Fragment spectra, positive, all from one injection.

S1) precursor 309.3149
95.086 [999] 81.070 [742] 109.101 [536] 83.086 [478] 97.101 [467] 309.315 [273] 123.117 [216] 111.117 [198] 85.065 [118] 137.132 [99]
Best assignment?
The ion is C21H41O+. (p = 0.99). Retention time: 5.9 min.
Assigned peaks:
- 81.070 C6H9+
- 83.086 C6H11+
- 85.065 C5H9O+
- 95.086 C7H11+
- 97.101 C7H13+
- 109.101 C8H13+
- 111.117 C8H15+ (C13H26O lost)
- 123.117 C9H15+ (C12H26O lost)
- 137.132 C10H17+ (C11H24O lost)
- 309.315 precursor

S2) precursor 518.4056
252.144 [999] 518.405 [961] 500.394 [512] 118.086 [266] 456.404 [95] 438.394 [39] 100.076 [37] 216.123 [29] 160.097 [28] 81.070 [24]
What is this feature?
Level 4: C28H55NO7 | [M+H]+. Retention time: 6.0 min.
Assigned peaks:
- 118.086 C5H12NO2+
- 252.144 C10H22NO6+
- 456.404 C27H54NO4+ (CH2O3 lost)
- 500.394 C28H54NO6+ (H2O lost)
- 518.405 precursor

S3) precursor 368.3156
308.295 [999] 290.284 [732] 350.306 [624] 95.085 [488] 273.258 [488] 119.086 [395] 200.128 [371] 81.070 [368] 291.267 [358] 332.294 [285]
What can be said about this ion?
The ion is C22H42NO3+. (p = 0.97). Retention time: 6.2 min.
Assigned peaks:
- 81.070 C6H9+
- 95.085 C7H11+
- 119.086 C9H11+
- 200.128 C10H18NO3+ (C12H24 lost)
- 273.258 C20H33+ (C2H9NO3 lost)
- 290.284 C20H36N+ (C2H6O3 lost)
- 291.267 C20H35O+ (C2H7NO2 lost)
- 308.295 C20H38NO+ (C2H4O2 lost)
- 332.294 C22H38NO+ (2 H2O lost)
- 350.306 C22H40NO2+ (H2O lost)

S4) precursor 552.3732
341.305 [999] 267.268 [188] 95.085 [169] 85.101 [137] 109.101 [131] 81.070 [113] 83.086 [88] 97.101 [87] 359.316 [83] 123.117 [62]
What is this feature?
Ion C27H54NO10+, likely [M+NH4]+ of C27H50O10; structure open. Class: Fatty Acyls. (p = 0.99). Retention time: 6.2 min.
Candidates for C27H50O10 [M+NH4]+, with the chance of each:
- CCCCCCCCCCCCCCCCCC(=O)OCC(O)COC1OC(C(=O)O)C(O)C(O)C1O (in silico) 0.15
- CCCCCCCCCCCCCCCCCC(=O)OCC(CO)OC1OC(C(=O)O)C(O)C(O)C1O 0.09
- not listed 0.76
Assigned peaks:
- 81.070 C6H9+
- 83.086 C6H11+
- 85.101 C6H13+
- 95.085 C7H11+
- 97.101 C7H13+
- 109.101 C8H13+
- 123.117 C9H15+
- 267.268 C18H35O+
- 341.305 C21H41O3+
- 359.316 C21H43O4+ (C6H11NO6 lost)

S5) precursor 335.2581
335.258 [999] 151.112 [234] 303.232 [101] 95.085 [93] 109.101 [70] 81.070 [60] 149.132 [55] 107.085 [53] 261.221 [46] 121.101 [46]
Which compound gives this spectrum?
The ion is C21H35O3+. (p = 1.00). Retention time: 6.3 min.
Assigned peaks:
- 81.070 C6H9+
- 95.085 C7H11+
- 107.085 C8H11+
- 109.101 C8H13+
- 121.101 C9H13+
- 149.132 C11H17+ (C10H18O3 lost)
- 151.112 C10H15O+ (C11H20O2 lost)
- 261.221 C18H29O+ (C3H6O2 lost)
- 303.232 C20H31O2+ (CH4O lost)
- 335.258 precursor

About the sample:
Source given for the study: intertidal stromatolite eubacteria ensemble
Instrument: Q Exactive
Preparation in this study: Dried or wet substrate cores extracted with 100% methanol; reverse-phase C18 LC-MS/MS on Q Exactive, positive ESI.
Sample metadata: material: stromatolite substrate core; method: C18 reverse phase, positive ESI, Q Exactive; extract: methanol (100%); core depth: top
Dataset: South African (Nov 2018) and San Diego (Jan 2019) stromatolites tissue/substrate only ESI+
Accession: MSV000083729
